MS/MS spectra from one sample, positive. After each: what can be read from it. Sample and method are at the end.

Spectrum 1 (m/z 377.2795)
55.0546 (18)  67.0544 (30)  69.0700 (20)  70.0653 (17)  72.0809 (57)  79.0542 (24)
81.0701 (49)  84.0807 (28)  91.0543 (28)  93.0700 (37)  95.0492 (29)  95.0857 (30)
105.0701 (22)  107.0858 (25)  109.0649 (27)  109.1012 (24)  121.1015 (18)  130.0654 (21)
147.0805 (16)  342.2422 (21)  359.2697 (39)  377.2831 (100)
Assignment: No annotation. Eluted at 4.6 min.

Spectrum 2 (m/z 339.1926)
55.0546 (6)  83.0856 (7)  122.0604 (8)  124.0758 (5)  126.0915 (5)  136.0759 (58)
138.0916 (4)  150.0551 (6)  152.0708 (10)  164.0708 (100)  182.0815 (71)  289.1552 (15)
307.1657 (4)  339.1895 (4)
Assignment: C17H27N2O5+ fits the precursor and fragments; [M+H]+ of C17H26N2O5. Structure not assigned. Eluted at 4.6 min.
Peaks: 339.1895: C17H27N2O5+ precursor; 307.1657: C16H23N2O4+ (loss of CH4O); 289.1552: C16H21N2O3+ (loss of CH6O2); 182.0815: C9H12NO3+ (loss of C8H15NO2); 164.0708: C9H10NO2+ (loss of C8H17NO3); 152.0708: C8H10NO2+ (loss of C9H17NO3); 150.0551: C8H8NO2+ (loss of C9H19NO3); 138.0916: C8H12NO+; 136.0759: C8H10NO+; 126.0915: C7H12NO+; 124.0758: C7H10NO+; 122.0604: C7H8NO+; 83.0856: C6H11+; 55.0546: C4H7+

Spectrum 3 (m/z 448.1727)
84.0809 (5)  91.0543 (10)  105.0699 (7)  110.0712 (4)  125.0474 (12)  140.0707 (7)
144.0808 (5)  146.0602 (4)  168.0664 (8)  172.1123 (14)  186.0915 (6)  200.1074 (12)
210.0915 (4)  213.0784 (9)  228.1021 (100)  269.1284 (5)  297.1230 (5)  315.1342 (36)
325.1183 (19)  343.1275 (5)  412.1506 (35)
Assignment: C21H26N3O8+ fits the precursor and fragments; [M+H]+ of C21H25N3O8. Structure not assigned. Eluted at 4.6 min.
Peaks: 412.1506: C21H22N3O6+ (loss of 2 H2O); 325.1183: C18H17N2O4+ (loss of C3H9NO4); 315.1342: C17H19N2O4+ (loss of C4H7NO4); 297.1230: C17H17N2O3+ (loss of C4H9NO5); 269.1284: C16H17N2O2+ (loss of C5H9NO6); 228.1021: C14H14NO2+; 210.0915: C14H12NO+; 200.1074: C13H14NO+; 186.0915: C12H12NO+; 172.1123: C12H14N+; 168.0664: C8H10NO3+; 146.0602: C9H8NO+; 144.0808: C10H10N+; 140.0707: C7H10NO2+; 125.0474: C6H7NO2+•; 110.0712: C5H8N3+; 105.0699: C8H9+; 91.0543: C7H7+; 84.0809: C5H10N+

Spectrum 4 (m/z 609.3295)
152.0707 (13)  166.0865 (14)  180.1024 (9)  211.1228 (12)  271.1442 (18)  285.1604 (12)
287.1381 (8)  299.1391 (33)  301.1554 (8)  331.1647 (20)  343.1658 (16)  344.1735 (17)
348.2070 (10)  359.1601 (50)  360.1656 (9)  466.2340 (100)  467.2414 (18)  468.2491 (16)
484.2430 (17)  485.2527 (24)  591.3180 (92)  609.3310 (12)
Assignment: Ion C33H45N4O7+, likely [M+H]+ of C33H44N4O7; structure open. Class: Tetrapyrroles and derivatives. Confidence 0.97. Eluted at 4.6 min.
Peaks: 609.3310: C33H45N4O7+ precursor; 591.3180: C33H43N4O6+ (loss of H2O); 484.2430: C26H34N3O6+ (loss of C7H11NO); 468.2491: C26H34N3O5+ (loss of C7H11NO2); 467.2414: C26H33N3O5+•; 466.2340: C26H32N3O5+ (loss of C7H13NO2); 359.1601: C19H23N2O5+; 348.2070: C22H26N3O+; 344.1735: C19H24N2O4+•; 343.1658: C19H23N2O4+; 331.1647: C18H23N2O4+; 301.1554: C17H21N2O3+; 299.1391: C17H19N2O3+; 285.1604: C17H21N2O2+; 271.1442: C16H19N2O2+; 211.1228: C14H15N2+; 180.1024: C10H14NO2+; 166.0865: C9H12NO2+; 152.0707: C8H10NO2+

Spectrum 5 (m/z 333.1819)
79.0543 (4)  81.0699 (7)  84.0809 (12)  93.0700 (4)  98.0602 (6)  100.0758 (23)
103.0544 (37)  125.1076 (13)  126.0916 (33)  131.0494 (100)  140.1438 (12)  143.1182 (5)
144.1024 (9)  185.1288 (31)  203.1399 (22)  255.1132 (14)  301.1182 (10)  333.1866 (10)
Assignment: Ion C18H25N2O4+, likely [M+H]+ of C18H24N2O4; structure open. Class: Cinnamic acids and derivatives. Confidence 0.92. Eluted at 4.6 min.
Peaks: 255.1132: C15H15N2O2+ (loss of C3H10O2); 203.1399: C9H19N2O3+ (loss of C9H6O); 185.1288: C9H17N2O2+ (loss of C9H8O2); 144.1024: C7H14NO2+ (loss of C11H11NO2); 143.1182: C7H15N2O+ (loss of C11H10O3); 140.1438: C9H18N+ (loss of C9H7NO4); 131.0494: C9H7O+; 126.0916: C7H12NO+; 125.1076: C7H13N2+; 103.0544: C8H7+; 100.0758: C5H10NO+; 98.0602: C5H8NO+; 93.0700: C7H9+; 84.0809: C5H10N+; 81.0699: C6H9+; 79.0543: C6H7+

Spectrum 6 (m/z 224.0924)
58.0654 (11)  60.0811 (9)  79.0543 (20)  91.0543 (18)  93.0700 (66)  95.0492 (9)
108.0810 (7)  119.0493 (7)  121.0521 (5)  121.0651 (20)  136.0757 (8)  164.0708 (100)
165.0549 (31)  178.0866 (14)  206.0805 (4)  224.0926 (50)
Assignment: Composition C11H14NO4+; not identified further. Confidence 1.00. Eluted at 4.6 min.
Peaks: 224.0926: C11H14NO4+ precursor; 206.0805: C11H12NO3+ (loss of H2O); 178.0866: C10H12NO2+ (loss of CH2O2); 165.0549: C9H9O3+ (loss of C2H5NO); 164.0708: C9H10NO2+ (loss of C2H4O2); 136.0757: C8H10NO+ (loss of C3H4O3); 121.0651: C8H9O+ (loss of C3H5NO3); 119.0493: C8H7O+ (loss of C3H7NO3); 108.0810: C7H10N+ (loss of C4H4O4); 95.0492: C6H7O+ (loss of C5H7NO3); 93.0700: C7H9+ (loss of C4H5NO4); 91.0543: C7H7+ (loss of C4H7NO4); 79.0543: C6H7+ (loss of C5H7NO4); 60.0811: C3H10N+ (loss of C8H4O4); 58.0654: C3H8N+ (loss of C8H6O4)

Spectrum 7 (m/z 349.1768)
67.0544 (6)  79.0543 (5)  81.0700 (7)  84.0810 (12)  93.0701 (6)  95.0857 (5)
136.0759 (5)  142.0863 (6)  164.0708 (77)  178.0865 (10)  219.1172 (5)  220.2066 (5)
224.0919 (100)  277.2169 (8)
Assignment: Formula C18H24N2O5 ([M+H]+), rings plus double bonds: 8. No structure assigned. Eluted at 4.6 min.
Peaks: 224.0919: C11H14NO4+ (loss of C7H11NO); 219.1172: C17H15+ (loss of CH10N2O5); 178.0865: C10H12NO2+ (loss of C8H13NO3); 164.0708: C9H10NO2+ (loss of C9H15NO3); 142.0863: C7H12NO2+; 136.0759: C8H10NO+; 95.0857: C7H11+; 93.0701: C7H9+; 84.0810: C5H10N+; 81.0700: C6H9+; 79.0543: C6H7+; 67.0544: C5H7+

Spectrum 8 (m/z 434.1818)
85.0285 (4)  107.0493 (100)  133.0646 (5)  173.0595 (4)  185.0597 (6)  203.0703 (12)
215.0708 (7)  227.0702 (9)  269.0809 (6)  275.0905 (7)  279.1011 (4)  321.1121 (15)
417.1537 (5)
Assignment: Ion C22H28NO8+, likely [M+NH4]+ of C22H24O8; structure open. Confidence 0.97. Eluted at 4.6 min.
Peaks: 417.1537: C22H25O8+ (loss of NH3); 321.1121: C20H17O4+ (loss of C2H11NO4); 269.0809: C16H13O4+ (loss of C6H15NO4); 227.0702: C14H11O3+; 215.0708: C13H11O3+; 203.0703: C12H11O3+; 185.0597: C12H9O2+; 173.0595: C11H9O2+; 133.0646: C9H9O+; 107.0493: C7H7O+; 85.0285: C4H5O2+

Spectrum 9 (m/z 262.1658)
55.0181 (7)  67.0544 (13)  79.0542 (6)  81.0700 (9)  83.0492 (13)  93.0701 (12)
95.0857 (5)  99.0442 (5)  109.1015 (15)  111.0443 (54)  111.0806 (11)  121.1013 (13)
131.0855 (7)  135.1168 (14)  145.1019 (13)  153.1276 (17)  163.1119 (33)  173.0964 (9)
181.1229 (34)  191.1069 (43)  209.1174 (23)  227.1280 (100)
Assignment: Ion C12H24NO5+, likely [M+NH4]+ of C12H20O5; structure open. Confidence 0.97. Eluted at 4.6 min.
Structure candidates for C12H20O5 [M+NH4]+, most likely first: 4-Oxododecanedioic acid, O=C(O)CCCCCCCC(=O)CCC(=O)O 0.30; 6-Oxododecanedioic acid, O=C(O)CCCCCC(=O)CCCCC(=O)O 0.04; not listed 0.66
Peaks: 227.1280: C12H19O4+ (loss of H2O + NH3); 209.1174: C12H17O3+ (loss of 2 H2O + NH3); 191.1069: C12H15O2+ (loss of H9NO3); 181.1229: C11H17O2+ (loss of CH7NO3); 173.0964: C12H13O+ (loss of H11NO4); 163.1119: C11H15O+ (loss of CH9NO4); 153.1276: C10H17O+ (loss of C2H7NO4); 145.1019: C11H13+ (loss of CH11NO5); 135.1168: C10H15+ (loss of C2H9NO5); 131.0855: C10H11+ (loss of C2H13NO5); 121.1013: C9H13+ (loss of C3H11NO5); 111.0806: C7H11O+ (loss of C5H13NO4); 111.0443: C6H7O2+ (loss of C6H17NO3); 109.1015: C8H13+ (loss of C4H11NO5); 99.0442: C5H7O2+ (loss of C7H17NO3); 95.0857: C7H11+ (loss of C5H13NO5); 93.0701: C7H9+ (loss of C5H15NO5); 83.0492: C5H7O+ (loss of C7H17NO4); 81.0700: C6H9+ (loss of C6H15NO5); 79.0542: C6H7+ (loss of C6H17NO5); 67.0544: C5H7+ (loss of C7H17NO5); 55.0181: C3H3O+

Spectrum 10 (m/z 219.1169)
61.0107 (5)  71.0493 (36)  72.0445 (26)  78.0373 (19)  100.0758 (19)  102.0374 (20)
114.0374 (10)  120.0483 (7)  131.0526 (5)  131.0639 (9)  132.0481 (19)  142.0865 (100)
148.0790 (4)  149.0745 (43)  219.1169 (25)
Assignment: Composition C9H19N2O2S+; not identified further. Class: Carboxylic acids and derivatives. Confidence 0.98. Eluted at 4.7 min.
Peaks: 219.1169: C9H19N2O2S+ precursor; 149.0745: C5H13N2OS+ (loss of C4H6O); 148.0790: C6H14NOS+ (loss of C3H5NO); 142.0865: C7H12NO2+ (loss of C2H7NS); 132.0481: C5H10NOS+ (loss of C4H9NO); 131.0639: C5H11N2S+ (loss of C4H8O2); 131.0526: C6H11OS+ (loss of C3H8N2O); 120.0483: C4H10NOS+ (loss of C5H9NO); 114.0374: C5H8NS+ (loss of C4H11NO2); 102.0374: C4H8NS+ (loss of C5H11NO2); 100.0758: C5H10NO+ (loss of C4H9NOS); 78.0373: C2H8NS+ (loss of C7H11NO2); 72.0445: C3H6NO+ (loss of C6H13NOS); 71.0493: C4H7O+ (loss of C5H12N2OS); 61.0107: C2H5S+ (loss of C7H14N2O2)

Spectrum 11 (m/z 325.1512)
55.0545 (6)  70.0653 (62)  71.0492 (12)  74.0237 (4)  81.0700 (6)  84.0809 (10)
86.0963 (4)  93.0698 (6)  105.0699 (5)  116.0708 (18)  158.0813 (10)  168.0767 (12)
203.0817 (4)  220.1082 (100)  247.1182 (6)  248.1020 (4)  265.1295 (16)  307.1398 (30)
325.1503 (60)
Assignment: Ion C14H21N4O5+, likely [M+H]+ of C14H20N4O5; structure open. Class: Carboxylic acids and derivatives. Confidence 0.97. Eluted at 4.7 min.
Peaks: 325.1503: C14H21N4O5+ precursor; 307.1398: C14H19N4O4+ (loss of H2O); 265.1295: C12H17N4O3+ (loss of C2H4O2); 220.1082: C11H14N3O2+ (loss of C3H7NO3); 203.0817: C11H11N2O2+ (loss of C3H10N2O3); 168.0767: C7H10N3O2+ (loss of C7H11NO3); 158.0813: C7H12NO3+ (loss of C7H9N3O2); 116.0708: C5H10NO2+; 105.0699: C8H9+; 93.0698: C7H9+; 86.0963: C5H12N+; 84.0809: C5H10N+; 81.0700: C6H9+; 74.0237: C2H4NO2+; 71.0492: C4H7O+; 70.0653: C4H8N+; 55.0545: C4H7+

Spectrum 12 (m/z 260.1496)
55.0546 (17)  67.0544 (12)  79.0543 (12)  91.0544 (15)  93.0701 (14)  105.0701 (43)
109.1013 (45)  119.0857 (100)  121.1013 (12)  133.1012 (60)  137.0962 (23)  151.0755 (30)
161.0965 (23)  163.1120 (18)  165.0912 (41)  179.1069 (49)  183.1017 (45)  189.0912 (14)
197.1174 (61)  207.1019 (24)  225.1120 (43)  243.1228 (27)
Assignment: Composition C12H22NO5+; not identified further. Confidence 1.00. Eluted at 4.7 min.
Peaks: 243.1228: C12H19O5+ (loss of NH3); 225.1120: C12H17O4+ (loss of H2O + NH3); 207.1019: C12H15O3+ (loss of 2 H2O + NH3); 197.1174: C11H17O3+ (loss of CH5NO2); 189.0912: C12H13O2+ (loss of H9NO3); 183.1017: C10H15O3+ (loss of C2H7NO2); 179.1069: C11H15O2+ (loss of CH7NO3); 165.0912: C10H13O2+ (loss of C2H9NO3); 163.1120: C11H15O+ (loss of CH7NO4); 161.0965: C11H13O+ (loss of CH9NO4); 151.0755: C9H11O2+ (loss of C3H11NO3); 137.0962: C9H13O+ (loss of C3H9NO4); 133.1012: C10H13+ (loss of C2H9NO5); 121.1013: C9H13+ (loss of C3H9NO5); 119.0857: C9H11+ (loss of C3H11NO5); 109.1013: C8H13+ (loss of C4H9NO5); 105.0701: C8H9+ (loss of C4H13NO5); 93.0701: C7H9+ (loss of C5H13NO5); 91.0544: C7H7+ (loss of C5H15NO5); 79.0543: C6H7+ (loss of C6H15NO5); 67.0544: C5H7+ (loss of C7H15NO5); 55.0546: C4H7+

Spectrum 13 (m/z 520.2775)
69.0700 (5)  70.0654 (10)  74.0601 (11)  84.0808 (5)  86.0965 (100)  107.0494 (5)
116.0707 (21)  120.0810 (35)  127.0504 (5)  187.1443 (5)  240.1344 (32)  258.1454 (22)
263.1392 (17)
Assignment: Composition C25H38N5O7+; not identified further. Confidence 0.99. Eluted at 4.7 min.
Peaks: 263.1392: C14H19N2O3+; 258.1454: C11H20N3O4+; 240.1344: C11H18N3O3+; 187.1443: C9H19N2O2+; 127.0504: C5H7N2O2+; 120.0810: C8H10N+; 116.0707: C5H10NO2+; 107.0494: C7H7O+; 86.0965: C5H12N+; 84.0808: C5H10N+; 74.0601: C3H8NO+; 70.0654: C4H8N+; 69.0700: C5H9+

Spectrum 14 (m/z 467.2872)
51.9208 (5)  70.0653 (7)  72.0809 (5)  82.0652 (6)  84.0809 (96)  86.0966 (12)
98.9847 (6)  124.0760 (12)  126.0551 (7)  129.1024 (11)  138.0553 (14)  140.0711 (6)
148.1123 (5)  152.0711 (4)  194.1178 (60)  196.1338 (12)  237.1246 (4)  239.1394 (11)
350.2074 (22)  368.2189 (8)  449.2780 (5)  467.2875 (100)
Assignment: Composition C23H39N4O6+; not identified further. Class: Carboxylic acids and derivatives. Confidence 0.97. Eluted at 4.7 min.
Peaks: 467.2875: C23H39N4O6+ precursor; 449.2780: C23H37N4O5+ (loss of H2O); 368.2189: C18H30N3O5+ (loss of C5H9NO); 350.2074: C18H28N3O4+ (loss of C5H11NO2); 239.1394: C12H19N2O3+; 237.1246: C12H17N2O3+; 196.1338: C11H18NO2+; 194.1178: C11H16NO2+; 152.0711: C8H10NO2+; 148.1123: C10H14N+; 140.0711: C7H10NO2+; 138.0553: C7H8NO2+; 129.1024: C6H13N2O+; 126.0551: C6H8NO2+; 124.0760: C7H10NO+; 86.0966: C5H12N+; 84.0809: C5H10N+; 82.0652: C5H8N+; 72.0809: C4H10N+; 70.0653: C4H8N+

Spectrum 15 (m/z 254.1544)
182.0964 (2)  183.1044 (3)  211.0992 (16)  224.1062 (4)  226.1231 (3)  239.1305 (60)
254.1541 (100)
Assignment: Ion C17H20NO+, likely [M+H]+ of C17H19NO; structure open. Confidence 0.72. Eluted at 4.7 min.
Peaks: 254.1541: C17H20NO+ precursor; 239.1305: C16H17NO+•; 226.1231: C15H16NO+ (loss of C2H4); 211.0992: C14H13NO+•; 182.0964: C13H12N+ (loss of C4H8O)

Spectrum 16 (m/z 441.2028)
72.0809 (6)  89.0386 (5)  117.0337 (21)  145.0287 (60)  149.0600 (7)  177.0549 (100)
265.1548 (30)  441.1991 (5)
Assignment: Formula C24H28N2O6, ion [M+H]+. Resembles Diferuloyl putrescine (COc1cc(C=CC(=O)NCCCCNC(=O)C=Cc2ccc(O)c(OC)c2)ccc1O) but not peak for peak; possibly an isomer. Belongs to Phenols. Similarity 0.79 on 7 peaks. Eluted at 4.7 min.
Peaks: 441.1991: C24H29N2O6+ precursor; 265.1548: C14H21N2O3+ (loss of C10H8O3); 177.0549: C10H9O3+; 149.0600: C9H9O2+; 145.0287: C9H5O2+; 117.0337: C8H5O+

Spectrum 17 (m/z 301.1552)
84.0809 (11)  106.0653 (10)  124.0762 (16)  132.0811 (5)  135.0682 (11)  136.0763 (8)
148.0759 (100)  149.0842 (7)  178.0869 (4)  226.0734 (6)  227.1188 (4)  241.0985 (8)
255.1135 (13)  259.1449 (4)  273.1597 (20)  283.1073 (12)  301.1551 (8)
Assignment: Composition C17H21N2O3+; not identified further. Confidence 1.00. Eluted at 4.7 min.
Peaks: 301.1551: C17H21N2O3+ precursor; 273.1597: C16H21N2O2+ (loss of CO); 259.1449: C15H19N2O2+ (loss of C2H2O); 255.1135: C15H15N2O2+ (loss of C2H6O); 227.1188: C14H15N2O+ (loss of C3H6O2); 178.0869: C10H12NO2+ (loss of C7H9NO); 148.0759: C9H10NO+ (loss of C8H11NO2); 136.0763: C8H10NO+ (loss of C9H11NO2); 135.0682: C8H9NO+•; 132.0811: C9H10N+ (loss of C8H11NO3); 124.0762: C7H10NO+ (loss of C10H11NO2); 106.0653: C7H8N+ (loss of C10H13NO3); 84.0809: C5H10N+

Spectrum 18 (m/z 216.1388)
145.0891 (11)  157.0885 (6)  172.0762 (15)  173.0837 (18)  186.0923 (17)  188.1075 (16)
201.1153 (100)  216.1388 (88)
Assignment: Composition C14H18NO+; not identified further. Confidence 0.98. Eluted at 4.7 min.
Peaks: 216.1388: C14H18NO+ precursor; 201.1153: C13H15NO+•; 188.1075: C12H14NO+ (loss of C2H4); 186.0923: C12H12NO+ (loss of C2H6); 173.0837: C11H11NO+•; 172.0762: C11H10NO+ (loss of C3H8); 145.0891: C10H11N+•

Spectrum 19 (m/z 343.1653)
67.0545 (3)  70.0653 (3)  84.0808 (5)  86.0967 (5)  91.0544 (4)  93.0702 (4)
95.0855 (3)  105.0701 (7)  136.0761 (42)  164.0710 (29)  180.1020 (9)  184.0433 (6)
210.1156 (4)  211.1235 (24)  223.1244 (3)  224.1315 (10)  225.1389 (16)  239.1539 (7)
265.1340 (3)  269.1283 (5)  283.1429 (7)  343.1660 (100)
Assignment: Composition C19H23N2O4+; not identified further. Possibly formed in the source. Confidence 0.94. Eluted at 4.7 min.
Peaks: 343.1660: C19H23N2O4+ precursor; 269.1283: C16H17N2O2+ (loss of C3H6O2); 265.1340: C17H17N2O+ (loss of C2H6O3); 239.1539: C16H19N2+ (loss of C3H4O4); 225.1389: C15H17N2+ (loss of C4H6O4); 224.1315: C15H16N2+•; 211.1235: C14H15N2+ (loss of C5H8O4); 180.1020: C10H14NO2+ (loss of C9H9NO2); 164.0710: C9H10NO2+ (loss of C10H13NO2); 136.0761: C8H10NO+; 105.0701: C8H9+; 95.0855: C7H11+; 93.0702: C7H9+; 91.0544: C7H7+; 86.0967: C5H12N+; 84.0808: C5H10N+; 70.0653: C4H8N+; 67.0545: C5H7+

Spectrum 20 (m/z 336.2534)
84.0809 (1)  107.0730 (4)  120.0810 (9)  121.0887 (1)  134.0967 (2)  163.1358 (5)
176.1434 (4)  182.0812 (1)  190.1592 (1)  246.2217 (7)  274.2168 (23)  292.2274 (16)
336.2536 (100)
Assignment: Composition C20H34NO3+; not identified further. Confidence 0.99. Eluted at 4.8 min.
Peaks: 336.2536: C20H34NO3+ precursor; 292.2274: C18H30NO2+ (loss of C2H4O); 274.2168: C18H28NO+ (loss of C2H6O2); 246.2217: C17H28N+ (loss of C3H6O3); 190.1592: C13H20N+ (loss of C7H14O3); 182.0812: C9H12NO3+ (loss of C11H22); 176.1434: C12H18N+ (loss of C8H16O3); 163.1358: C11H17N+•; 134.0967: C9H12N+; 120.0810: C8H10N+; 107.0730: C7H9N+•; 84.0809: C5H10N+

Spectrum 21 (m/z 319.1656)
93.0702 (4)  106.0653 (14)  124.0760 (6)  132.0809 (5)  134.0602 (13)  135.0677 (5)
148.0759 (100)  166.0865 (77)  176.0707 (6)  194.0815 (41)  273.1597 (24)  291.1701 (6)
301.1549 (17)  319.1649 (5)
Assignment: Ion C17H23N2O4+, likely [M+H]+ of C17H22N2O4; structure open. Confidence 0.85. Eluted at 4.8 min.
Peaks: 319.1649: C17H23N2O4+ precursor; 301.1549: C17H21N2O3+ (loss of H2O); 291.1701: C16H23N2O3+ (loss of CO); 273.1597: C16H21N2O2+ (loss of CH2O2); 194.0815: C10H12NO3+ (loss of C7H11NO); 176.0707: C10H10NO2+ (loss of C7H13NO2); 166.0865: C9H12NO2+ (loss of C8H11NO2); 148.0759: C9H10NO+ (loss of C8H13NO3); 134.0602: C8H8NO+ (loss of C9H15NO3); 132.0809: C9H10N+ (loss of C8H13NO4); 124.0760: C7H10NO+ (loss of C10H13NO3); 106.0653: C7H8N+; 93.0702: C7H9+

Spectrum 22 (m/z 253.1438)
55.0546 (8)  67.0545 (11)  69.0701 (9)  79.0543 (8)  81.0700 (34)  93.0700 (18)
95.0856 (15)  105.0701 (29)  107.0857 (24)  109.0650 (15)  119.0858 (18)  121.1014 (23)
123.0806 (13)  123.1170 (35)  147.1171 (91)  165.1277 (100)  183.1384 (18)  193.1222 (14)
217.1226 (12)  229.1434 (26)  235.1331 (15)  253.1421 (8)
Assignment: Composition C14H21O4+; not identified further. Confidence 0.99. Eluted at 4.8 min.
Peaks: 253.1421: C14H21O4+ precursor; 235.1331: C14H19O3+ (loss of H2O); 217.1226: C14H17O2+ (loss of 2 H2O); 193.1222: C12H17O2+ (loss of C2H4O2); 183.1384: C11H19O2+ (loss of C3H2O2); 165.1277: C11H17O+ (loss of C3H4O3); 147.1171: C11H15+ (loss of C3H6O4); 123.1170: C9H15+ (loss of C5H6O4); 123.0806: C8H11O+ (loss of C6H10O3); 121.1014: C9H13+ (loss of C5H8O4); 119.0858: C9H11+ (loss of C5H10O4); 109.0650: C7H9O+ (loss of C7H12O3); 107.0857: C8H11+ (loss of C6H10O4); 105.0701: C8H9+ (loss of C6H12O4); 95.0856: C7H11+ (loss of C7H10O4); 93.0700: C7H9+ (loss of C7H12O4); 81.0700: C6H9+ (loss of C8H12O4); 79.0543: C6H7+ (loss of C8H14O4); 69.0701: C5H9+ (loss of C9H12O4); 67.0545: C5H7+ (loss of C9H14O4); 55.0546: C4H7+ (loss of C10H14O4)

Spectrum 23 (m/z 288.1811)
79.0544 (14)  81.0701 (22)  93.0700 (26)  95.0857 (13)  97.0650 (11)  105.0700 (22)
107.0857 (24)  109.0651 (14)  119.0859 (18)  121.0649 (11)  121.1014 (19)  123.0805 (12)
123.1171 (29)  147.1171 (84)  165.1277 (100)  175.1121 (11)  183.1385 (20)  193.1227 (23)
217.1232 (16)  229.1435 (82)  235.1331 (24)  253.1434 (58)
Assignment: Ion C14H26NO5+, likely [M+NH4]+ of C14H22O5; structure open. Confidence 0.98. Eluted at 4.8 min.
Peaks: 253.1434: C14H21O4+ (loss of H2O + NH3); 235.1331: C14H19O3+ (loss of 2 H2O + NH3); 229.1435: C12H21O4+ (loss of C2H5NO); 217.1232: C14H17O2+ (loss of H9NO3); 193.1227: C12H17O2+ (loss of C2H9NO3); 183.1385: C11H19O2+ (loss of C3H7NO3); 175.1121: C12H15O+ (loss of C2H11NO4); 165.1277: C11H17O+ (loss of C3H9NO4); 147.1171: C11H15+ (loss of C3H11NO5); 123.1171: C9H15+ (loss of C5H11NO5); 123.0805: C8H11O+ (loss of C6H15NO4); 121.1014: C9H13+ (loss of C5H13NO5); 121.0649: C8H9O+ (loss of C6H17NO4); 119.0859: C9H11+ (loss of C5H15NO5); 109.0651: C7H9O+ (loss of C7H17NO4); 107.0857: C8H11+ (loss of C6H15NO5); 105.0700: C8H9+ (loss of C6H17NO5); 97.0650: C6H9O+ (loss of C8H17NO4); 95.0857: C7H11+ (loss of C7H15NO5); 93.0700: C7H9+ (loss of C7H17NO5); 81.0701: C6H9+; 79.0544: C6H7+

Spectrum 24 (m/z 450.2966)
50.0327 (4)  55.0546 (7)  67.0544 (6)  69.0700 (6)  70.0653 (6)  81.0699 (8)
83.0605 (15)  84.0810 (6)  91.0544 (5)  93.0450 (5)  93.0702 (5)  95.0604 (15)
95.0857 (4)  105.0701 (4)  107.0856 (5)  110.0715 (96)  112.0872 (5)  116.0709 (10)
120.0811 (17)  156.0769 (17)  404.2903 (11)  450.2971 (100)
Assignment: Ion C24H40N3O5+, likely [M+H]+ of C24H39N3O5; structure open. Class: Carboxylic acids and derivatives. Confidence 0.76. Eluted at 4.8 min.
Peaks: 450.2971: C24H40N3O5+ precursor; 404.2903: C23H38N3O3+ (loss of CH2O2); 156.0769: C6H10N3O2+; 120.0811: C8H10N+; 116.0709: C5H10NO2+; 112.0872: C5H10N3+; 110.0715: C5H8N3+; 107.0856: C8H11+; 105.0701: C8H9+; 95.0857: C7H11+; 95.0604: C5H7N2+; 93.0702: C7H9+; 93.0450: C5H5N2+; 91.0544: C7H7+; 84.0810: C5H10N+; 83.0605: C4H7N2+; 81.0699: C6H9+; 70.0653: C4H8N+; 69.0700: C5H9+; 67.0544: C5H7+; 55.0546: C4H7+

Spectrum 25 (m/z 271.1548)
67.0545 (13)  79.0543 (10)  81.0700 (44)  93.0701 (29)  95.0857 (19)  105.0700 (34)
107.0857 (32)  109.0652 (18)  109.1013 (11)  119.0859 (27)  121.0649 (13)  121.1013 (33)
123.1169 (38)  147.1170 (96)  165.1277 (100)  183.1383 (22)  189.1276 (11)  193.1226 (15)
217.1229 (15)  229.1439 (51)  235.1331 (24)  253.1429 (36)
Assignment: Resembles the [M+H]+ spectrum of FA 12:2;O2 (m/z 229.1434); the precursor differs by +C2H2O. So [M+H]+ of C14H22O5. The link is tentative. Eluted at 4.8 min.
Peaks: 235.1331: C14H19O3+ (loss of 2 H2O); 229.1439: C12H21O4+ (loss of C2H2O); 217.1229: C14H17O2+ (loss of 3 H2O); 193.1226: C12H17O2+ (loss of C2H6O3); 189.1276: C13H17O+ (loss of CH6O4); 183.1383: C11H19O2+ (loss of C3H4O3); 165.1277: C11H17O+ (loss of C3H6O4); 147.1170: C11H15+ (loss of C3H8O5); 123.1169: C9H15+ (loss of C5H8O5); 121.1013: C9H13+ (loss of C5H10O5); 121.0649: C8H9O+ (loss of C6H14O4); 119.0859: C9H11+ (loss of C5H12O5); 109.1013: C8H13+ (loss of C6H10O5); 109.0652: C7H9O+ (loss of C7H14O4); 107.0857: C8H11+ (loss of C6H12O5); 105.0700: C8H9+ (loss of C6H14O5); 95.0857: C7H11+ (loss of C7H12O5); 93.0701: C7H9+ (loss of C7H14O5); 81.0700: C6H9+ (loss of C8H14O5); 79.0543: C6H7+ (loss of C8H16O5); 67.0545: C5H7+

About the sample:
Source: Mus musculus
Instrument: Q Exactive
Sample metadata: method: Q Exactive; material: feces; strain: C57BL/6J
Study: Hyperglycemic Gut Antibiotic Resilience
Tags: amoxicillin, streptozotocin, mice, hyperglycemia
Repository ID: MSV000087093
